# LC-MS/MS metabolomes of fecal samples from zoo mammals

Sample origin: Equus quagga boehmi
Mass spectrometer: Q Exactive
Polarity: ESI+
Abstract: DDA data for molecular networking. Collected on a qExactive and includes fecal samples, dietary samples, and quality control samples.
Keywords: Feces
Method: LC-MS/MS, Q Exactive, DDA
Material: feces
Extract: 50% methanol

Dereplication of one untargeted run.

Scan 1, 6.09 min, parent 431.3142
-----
81.0699; 4.3 C6H9+
95.0854; 4.1 C7H11+
109.0646; 4.5 C7H9O+
145.1012; 4.3 C11H13+
147.1170; 10.2 C11H15+
159.1171; 5.2 C12H15+
161.1322; 11.5 C12H17+
173.1328; 5.4 C13H17+
255.2105; 100.0 C19H27+ (loss of C8H16O4)
273.2208; 80.2 C19H29O+ (loss of C8H14O3)
413.3048; 4.4 C27H41O3+ (loss of H2O)
-----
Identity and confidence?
Composition C27H43O4+; not identified further.

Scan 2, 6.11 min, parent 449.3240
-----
109.0648; 21.4 C7H9O+
147.1167; 5.8 C11H15+
255.2104; 63.5 C19H27+ (loss of C8H18O5)
271.2053; 6.5 C19H27O+ (loss of C8H18O4)
273.2209; 100.0 C19H29O+ (loss of C8H16O4)
289.2160; 11.7 C19H29O2+ (loss of C8H16O3)
431.3163; 6.5 C27H43O4+ (loss of H2O)
-----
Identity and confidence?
Composition C27H45O5+; not identified further.

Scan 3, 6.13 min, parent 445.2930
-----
81.0701; 5.7 C6H9+
99.0441; 16.1 C5H7O2+
101.0598; 5.9 C5H9O2+
127.0389; 9.6 C6H7O3+
145.1011; 10.8 C11H13+
159.1167; 8.2 C12H15+
213.1638; 5.7 C16H21+
215.1796; 7.5 C16H23+
253.1949; 52.4 C19H25+ (loss of C8H16O5)
271.2054; 100.0 C19H27O+ (loss of C8H14O4)
283.2421; 5.5 C21H31+ (loss of C6H10O5)
409.2730; 11.3 C27H37O3+ (loss of 2 H2O)
427.2834; 16.4 C27H39O4+ (loss of H2O)
445.2973; 5.6 precursor
-----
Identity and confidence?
Composition C27H41O5+; not identified further. Class: Steroids and steroid derivatives.

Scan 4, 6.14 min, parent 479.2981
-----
99.0440; 6.5 C5H7O2+
145.1013; 10.8 C11H13+
147.1173; 4.4 C11H15+
251.1792; 43.8 C19H23+
269.1897; 71.0 C19H25O+
287.2001; 100.0 C19H27O2+ (loss of C8H16O5)
301.1794; 5.6 C19H25O3+ (loss of C8H18O4)
305.2105; 5.4 C19H29O3+ (loss of C8H14O4)
479.2991; 5.8 precursor
-----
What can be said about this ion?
Composition C27H43O7+; not identified further.

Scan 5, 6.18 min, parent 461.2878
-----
99.0440; 32.7 C5H7O2+
145.1018; 9.2 C11H13+
147.1167; 24.5 C11H15+
197.1333; 7.2 C15H17+
211.0964; 28.7 C11H15O4+
251.1786; 57.1 C19H23+
269.1902; 100.0 C19H25O+ (loss of C8H16O5)
271.2047; 12.8 C19H27O+ (loss of C8H14O5)
285.1842; 8.7 C19H25O2+ (loss of C8H16O4)
286.1888; 9.1
287.1999; 87.9 C19H27O2+ (loss of C8H14O4)
407.2586; 13.3 C27H35O3+ (loss of 3 H2O)
425.2657; 11.0
443.2773; 7.8 C27H39O5+ (loss of H2O)
-----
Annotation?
Composition C27H41O6+; not identified further. Class: Steroids and steroid derivatives.

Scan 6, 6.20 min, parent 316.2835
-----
71.0858; 1.9 C5H11+
73.0284; 3.0 C3H5O2+
74.0601; 7.2 C3H8NO+
81.0699; 1.9 C6H9+
88.0757; 34.0 C4H10NO+
102.0549; 2.5 C4H8NO2+
106.0861; 2.9 C4H12NO2+
116.0705; 11.2 C5H10NO2+
120.0658; 5.6 C4H10NO3+ (loss of C14H28)
255.2319; 7.4 C16H31O2+ (loss of C2H7NO)
270.2790; 30.8 C17H36NO+ (loss of CH2O2)
298.2740; 8.6 C18H36NO2+ (loss of H2O)
316.2849; 100.0 precursor
-----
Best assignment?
Ion C18H38NO3+, likely [M+H]+ of C18H37NO3; structure open.
Chance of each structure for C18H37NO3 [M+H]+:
- 2-[2-hydroxyethyl(tetradecyl)amino]acetic acid, CCCCCCCCCCCCCCN(CCO)CC(=O)O: 0.26
- CCCCCCCCCCCCCCNC(C(=O)O)C(C)O: 0.04
- something else: 0.70

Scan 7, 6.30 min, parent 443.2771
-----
99.0445; 11.8 C5H7O2+
107.0852; 5.0 C8H11+
133.1010; 4.9 C10H13+
159.1167; 6.5 C12H15+
161.1324; 5.1 C12H17+
165.1279; 5.2 C11H17O+
199.1488; 5.6 C15H19+
211.0957; 6.6 C11H15O4+
247.1326; 8.1 C15H19O3+ (loss of C12H20O2)
251.1794; 57.0 C19H23+ (loss of C8H16O5)
269.1897; 100.0 C19H25O+ (loss of C8H14O4)
270.1972; 6.8
407.2577; 7.3 C27H35O3+ (loss of 2 H2O)
425.2679; 21.4 C27H37O4+ (loss of H2O)
-----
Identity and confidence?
Composition C27H39O5+; not identified further.

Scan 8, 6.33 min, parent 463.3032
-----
109.0647; 11.4 C7H9O+
147.1168; 7.1 C11H15+
159.1165; 5.5 C12H15+
161.1325; 7.2 C12H17+
253.1938; 6.4
255.2104; 84.3 C19H27+
271.2052; 7.2 C19H27O+ (loss of C8H16O5)
273.2209; 100.0 C19H29O+ (loss of C8H14O5)
289.2156; 34.5 C19H29O2+ (loss of C8H14O4)
445.2935; 8.8 C27H41O5+ (loss of H2O)
-----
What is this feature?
Composition C27H43O6+; not identified further.

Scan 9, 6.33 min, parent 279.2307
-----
67.0544; 51.7 C5H7+
69.0700; 14.4 C5H9+
79.0542; 13.9 C6H7+
81.0699; 90.9 C6H9+ (loss of C12H22O2)
95.0854; 100.0 C7H11+ (loss of C11H20O2)
107.0856; 14.5 C8H11+ (loss of C10H20O2)
109.1013; 48.9 C8H13+ (loss of C10H18O2)
121.1012; 29.8 C9H13+ (loss of C9H18O2)
123.1169; 15.3 C9H15+ (loss of C9H16O2)
137.1325; 16.1 C10H17+ (loss of C8H14O2)
149.0231; 49.0
192.9110; 46.6
210.9213; 40.8
279.2319; 43.0 precursor
-----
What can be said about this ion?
Composition C18H31O2+; not identified further.

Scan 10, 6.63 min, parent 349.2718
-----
175.1482; 5.2 C13H19+ (loss of C9H18O3)
191.1429; 7.9 C13H19O+ (loss of C9H18O2)
303.2680; 56.6 C21H35O+ (loss of CH2O2)
313.2530; 6.0 C22H33O+ (loss of 2 H2O)
331.2628; 100.0 C22H35O2+ (loss of H2O)
349.2703; 24.5 precursor
-----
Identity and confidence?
Ion C22H37O3+, likely [M+H]+ of C22H36O3; structure open.
Chance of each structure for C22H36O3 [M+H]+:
- 12,15-Epoxy-13,14-dimethyleicosa-10,12,14-trienoic acid, CCCCCc1oc(C=CCCCCCCCCC(=O)O)c(C)c1C: 0.16
- 10-(4-octylfuran-3-yl)dec-8-enoic acid, CCCCCCCCc1cocc1CC=CCCCCCCC(=O)O: 0.05
- CC=CCCCC=CC1CCC(=O)C1CCCCCC(C)(C)C(=O)O: 0.05
- 20-(oxiren-2-yl)icosa-17,19-dienoic acid, O=C(O)CCCCCCCCCCCCCCCC=CC=CC1=CO1: 0.04
- CCCCCC=CCC=CC=C(O)C1CC1CCCCCCC(=O)O: 0.04
- something else: 0.66

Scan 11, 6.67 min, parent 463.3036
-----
253.1949; 29.6 C19H25+
271.2053; 38.3 C19H27O+ (loss of C8H16O5)
289.2159; 100.0 C19H29O2+ (loss of C8H14O4)
-----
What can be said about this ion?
Composition C27H43O6+; not identified further.

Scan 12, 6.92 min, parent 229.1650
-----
113.9637; 21.1
115.0867; 100.0 C5H11N2O+ (loss of C5H10N2O)
116.9518; 6.3
131.9743; 6.3
163.9647; 10.3
164.9844; 40.8
187.9999; 16.7
-----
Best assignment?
Composition C10H21N4O2+; not identified further.

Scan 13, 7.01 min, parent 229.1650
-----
80.9554; 4.5
113.9634; 7.8
115.0866; 100.0 C5H11N2O+ (loss of C5H10N2O)
119.9753; 5.1
146.9731; 4.1
163.9649; 8.4
164.9653; 6.0
164.9842; 42.5
165.8393; 4.2
165.9631; 4.9
173.0763; 4.4
188.0007; 20.8
-----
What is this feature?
Composition C10H21N4O2+; not identified further.

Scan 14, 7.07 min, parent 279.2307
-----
57.0702; 26.0 C4H9+
67.0544; 64.9 C5H7+
69.0700; 31.2 C5H9+
81.0699; 85.8 C6H9+ (loss of C12H22O2)
95.0855; 100.0 C7H11+ (loss of C11H20O2)
107.0856; 29.5 C8H11+ (loss of C10H20O2)
109.1012; 51.9 C8H13+ (loss of C10H18O2)
123.1168; 25.7 C9H15+ (loss of C9H16O2)
135.1168; 26.8 C10H15+ (loss of C8H16O2)
137.1326; 22.5 C10H17+ (loss of C8H14O2)
149.0235; 47.9
192.9107; 42.1
210.9214; 29.7
279.2321; 27.8 precursor
-----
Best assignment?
Composition C18H31O2+; not identified further.

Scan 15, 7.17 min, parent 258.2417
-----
57.0702; 5.4 C4H9+
62.0603; 6.2 C2H8NO+ (loss of C13H24O)
72.0443; 5.4 C3H6NO+ (loss of C12H26O)
189.0172; 5.7
212.2369; 6.3 C14H30N+ (loss of CH2O2)
230.2476; 100.0 C14H32NO+ (loss of CO)
240.2319; 39.7 C15H30NO+ (loss of H2O)
258.2426; 43.2 precursor
-----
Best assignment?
Ion C15H32NO2+, likely [M+H]+ of C15H31NO2; structure open.
Chance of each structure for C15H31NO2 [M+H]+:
- CCCCCCCCCCCCN(C=O)CCO (in silico): 0.20
- something else: 0.80

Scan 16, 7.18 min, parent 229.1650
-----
91.9509; 4.3
95.9117; 4.4
113.9634; 14.1
115.0865; 100.0 C5H11N2O+ (loss of C5H10N2O)
116.9521; 8.1
118.9486; 5.2
119.9752; 7.4
134.9623; 5.1
147.9515; 5.0
163.9650; 18.4
164.9844; 41.9
165.9628; 4.9
188.0010; 15.1
199.0926; 6.9
-----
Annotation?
Composition C10H21N4O2+; not identified further.

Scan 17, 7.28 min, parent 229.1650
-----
70.0219; 5.1
89.0386; 4.6 C7H5+ (loss of C3H16N4O2)
89.0669; 4.7
113.9640; 5.4
115.0866; 100.0 C5H11N2O+ (loss of C5H10N2O)
116.9529; 5.4
119.9756; 6.0
121.9727; 6.8
158.0321; 4.8
163.9654; 11.1
164.9847; 41.0
165.9623; 5.5
173.0780; 5.9
188.0005; 21.8
-----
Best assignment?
Composition C10H21N4O2+; not identified further.

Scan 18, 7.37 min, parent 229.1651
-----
113.9637; 9.5
115.0867; 100.0 C5H11N2O+ (loss of C5H10N2O)
116.9520; 19.2
116.9633; 8.6
117.9596; 5.4
119.9751; 6.2
121.9732; 4.9
146.9551; 5.4
163.9653; 21.4
164.9701; 5.7
164.9841; 43.7
165.9632; 7.2
188.0004; 10.7
-----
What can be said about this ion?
Composition C10H21N4O2+; not identified further.

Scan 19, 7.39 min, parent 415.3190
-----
113.0596; 10.4 C6H9O2+
119.0858; 11.6 C9H11+
145.1015; 4.3 C11H13+
147.1171; 10.9 C11H15+
159.1171; 7.6 C12H15+
161.1327; 4.1 C12H17+
215.1795; 4.3 C16H23+
255.2106; 100.0 C19H27+ (loss of C8H16O3)
273.2210; 88.2 C19H29O+ (loss of C8H14O2)
397.3102; 13.0 C27H41O2+ (loss of H2O)
415.3202; 12.5 precursor
-----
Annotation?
Composition C27H43O3+; not identified further.

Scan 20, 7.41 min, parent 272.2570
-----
57.0701; 38.0 C4H9+
62.0603; 50.9 C2H8NO+
71.0856; 34.9 C5H11+
72.0445; 28.0 C3H6NO+
81.0699; 8.4 C6H9+ (loss of C10H25NO2)
85.1011; 11.9 C6H13+ (loss of C10H21NO2)
90.0550; 55.1 C3H8NO2+ (loss of C13H26)
113.0710; 42.9
155.9744; 10.9
230.2475; 27.4 C14H32NO+ (loss of C2H2O)
232.0139; 6.2
244.2631; 82.7 C15H34NO+ (loss of CO)
254.2476; 71.7 C16H32NO+ (loss of H2O)
272.2583; 100.0 precursor
-----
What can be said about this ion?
[M+H]+ of NAE 14:0, C16H33NO2 (rule-based lipid annotation). The spectrum gives chain length, not branching or attachment site.

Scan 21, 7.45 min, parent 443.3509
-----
81.0699; 5.6 C6H9+
90.9766; 15.7
137.0684; 7.1
147.1166; 5.5 C11H15+
159.1169; 5.1 C12H15+
161.1326; 5.7 C12H17+
163.1481; 36.8 C12H19+
177.1635; 13.9 C13H21+
231.1745; 14.5 C16H23O+
249.1847; 15.6 C16H25O2+ (loss of C13H22O)
269.1902; 19.6 C19H25O+ (loss of C10H22O2)
425.3415; 19.4 C29H45O2+ (loss of H2O)
440.0845; 4.3
443.3533; 100.0 precursor
-----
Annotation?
Composition C29H47O3+; not identified further.

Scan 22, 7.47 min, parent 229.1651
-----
80.8808; 4.6
115.0865; 100.0 C5H11N2O+ (loss of C5H10N2O)
116.9514; 18.7
118.9491; 10.1
119.9572; 4.8
119.9756; 5.5
121.9726; 5.6
145.9540; 9.7
163.9652; 24.2
164.9706; 7.0
164.9837; 40.8
165.0084; 5.4
165.9623; 5.7
188.0006; 6.8
-----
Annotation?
Composition C10H21N4O2+; not identified further.

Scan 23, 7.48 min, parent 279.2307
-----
57.0702; 27.3 C4H9+
67.0543; 39.2 C5H7+
81.0699; 100.0 C6H9+ (loss of C12H22O2)
83.0855; 19.5 C6H11+ (loss of C12H20O2)
93.0698; 19.8 C7H9+ (loss of C11H22O2)
95.0855; 97.4 C7H11+ (loss of C11H20O2)
109.1012; 75.0 C8H13+ (loss of C10H18O2)
121.1015; 19.4 C9H13+ (loss of C9H18O2)
123.1168; 24.7 C9H15+ (loss of C9H16O2)
147.1166; 23.0 C11H15+ (loss of C7H16O2)
149.0236; 61.9
192.9111; 11.1
261.2216; 40.0 C18H29O+ (loss of H2O)
279.2310; 56.1 precursor
-----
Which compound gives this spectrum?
Composition C18H31O2+; not identified further.

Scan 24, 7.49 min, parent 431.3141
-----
90.9768; 9.6
113.0594; 4.7 C6H9O2+
121.1012; 4.8 C9H13+
147.1167; 4.8 C11H15+
157.1017; 4.2 C12H13+
158.9645; 4.5
159.1168; 4.1 C12H15+
253.1950; 45.7 C19H25+ (loss of C8H18O4)
255.2110; 10.9 C19H27+ (loss of C8H16O4)
271.2052; 100.0 C19H27O+ (loss of C8H16O3)
311.2934; 19.5 C20H39O2+ (loss of C7H4O2)
355.2626; 4.1 C24H35O2+ (loss of C3H8O2)
413.3059; 13.3 C27H41O3+ (loss of H2O)
-----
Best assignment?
Composition C27H43O4+; not identified further.

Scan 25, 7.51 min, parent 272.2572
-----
57.0702; 23.3 C4H9+
62.0603; 43.5 C2H8NO+
71.0856; 16.7 C5H11+
72.0444; 29.2 C3H6NO+
85.1013; 9.6 C6H13+ (loss of C10H21NO2)
90.0549; 30.8 C3H8NO2+ (loss of C13H26)
113.0708; 17.8
155.9751; 4.1
230.2477; 9.1 C14H32NO+ (loss of C2H2O)
244.2632; 100.0 C15H34NO+ (loss of CO)
254.2474; 61.4 C16H32NO+ (loss of H2O)
272.2581; 93.6 precursor
-----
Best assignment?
NAE 14:0, C16H33NO2, [M+H]+; N-acylethanolamine by its class-specific fragments.

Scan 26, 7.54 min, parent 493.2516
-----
176.9924; 52.0 C3H7NaO5P+
195.0028; 100.0 C3H9NaO6P+
269.0388; 5.1 C6H15NaO8P+
299.2575; 83.8 C18H35O3+ (loss of C3H8NaO6P)
401.2054; 16.3 C18H35NaO6P+ (loss of C3H8O3)
419.2189; 4.4 C20H36O7P+ (loss of CH7NaO2)
423.1308; 4.9
475.2425; 6.1 C21H41NaO8P+ (loss of H2O)
493.2531; 5.6 precursor
-----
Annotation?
[M+Na]+ of LPG 15:0, C21H43O9P.

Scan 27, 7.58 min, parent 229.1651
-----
113.9637; 6.0
115.0865; 100.0 C5H11N2O+ (loss of C5H10N2O)
116.9515; 6.0
141.9835; 4.7
145.9543; 6.6
147.9527; 4.7
163.9650; 10.2
164.9654; 7.2
164.9845; 26.3
165.9626; 5.7
166.1297; 4.1
188.0005; 6.2
-----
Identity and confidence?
Composition C10H21N4O2+; not identified further.

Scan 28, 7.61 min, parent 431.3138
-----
90.9768; 13.9
147.1166; 7.4 C11H15+
149.0960; 8.6 C10H13O+
158.9642; 12.8
159.1178; 7.7
215.1792; 7.4 C16H23+
253.1958; 45.0 C19H25+ (loss of C8H18O4)
255.2108; 14.0 C19H27+ (loss of C8H16O4)
271.2054; 100.0 C19H27O+ (loss of C8H16O3)
273.2209; 32.0 C19H29O+ (loss of C8H14O3)
311.2938; 23.5 C20H39O2+ (loss of C7H4O2)
312.2949; 6.5
389.2488; 6.7
413.3047; 23.2 C27H41O3+ (loss of H2O)
-----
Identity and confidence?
Composition C27H43O4+; not identified further.

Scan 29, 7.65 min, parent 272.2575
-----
57.0702; 6.4 C4H9+
58.0655; 4.8 C3H8N+
62.0603; 6.8 C2H8NO+
71.0855; 6.3 C5H11+
72.0445; 6.0 C3H6NO+
85.1012; 4.4 C6H13+ (loss of C10H21NO2)
90.0549; 7.4 C3H8NO2+ (loss of C13H26)
113.0708; 25.6
230.2474; 15.2 C14H32NO+ (loss of C2H2O)
244.2634; 100.0 C15H34NO+ (loss of CO)
254.2479; 54.5 C16H32NO+ (loss of H2O)
272.2581; 61.4 precursor
-----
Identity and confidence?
Ion C16H34NO2+, likely [M+H]+ of C16H33NO2; structure open.

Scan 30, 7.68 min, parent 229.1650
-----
69.9881; 5.5
115.0866; 100.0 C5H11N2O+ (loss of C5H10N2O)
116.9519; 14.2
117.9592; 10.9
118.9490; 6.8
119.9748; 7.9
121.9734; 6.7
126.9480; 6.2
145.9543; 7.7
147.9520; 7.0
163.9647; 9.1
164.9842; 43.8
165.9617; 8.2
188.0015; 7.2
-----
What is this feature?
Composition C10H21N4O2+; not identified further.

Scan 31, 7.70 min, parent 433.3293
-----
85.0647; 4.1 C5H9O+
113.0596; 6.1 C6H9O2+
255.2103; 65.4 C19H27+ (loss of C8H18O4)
273.2208; 100.0 C19H29O+ (loss of C8H16O3)
357.2782; 8.4 C24H37O2+ (loss of C3H8O2)
415.3199; 16.8 C27H43O3+ (loss of H2O)
-----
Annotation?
Composition C27H45O4+; not identified further.

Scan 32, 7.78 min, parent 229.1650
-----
107.1031; 5.4
115.0866; 100.0 C5H11N2O+ (loss of C5H10N2O)
116.9521; 7.2
118.9492; 8.6
119.9750; 10.3
134.9618; 6.2
163.9657; 23.9
164.9637; 5.6
164.9848; 34.2
188.0001; 8.7
191.8760; 6.6
-----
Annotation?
Composition C10H21N4O2+; not identified further.

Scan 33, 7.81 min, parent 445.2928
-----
99.0440; 5.5 C5H7O2+
161.1326; 5.5 C12H17+
253.1947; 29.5 C19H25+ (loss of C8H16O5)
271.2054; 100.0 C19H27O+ (loss of C8H14O4)
-----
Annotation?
Composition C27H41O5+; not identified further.
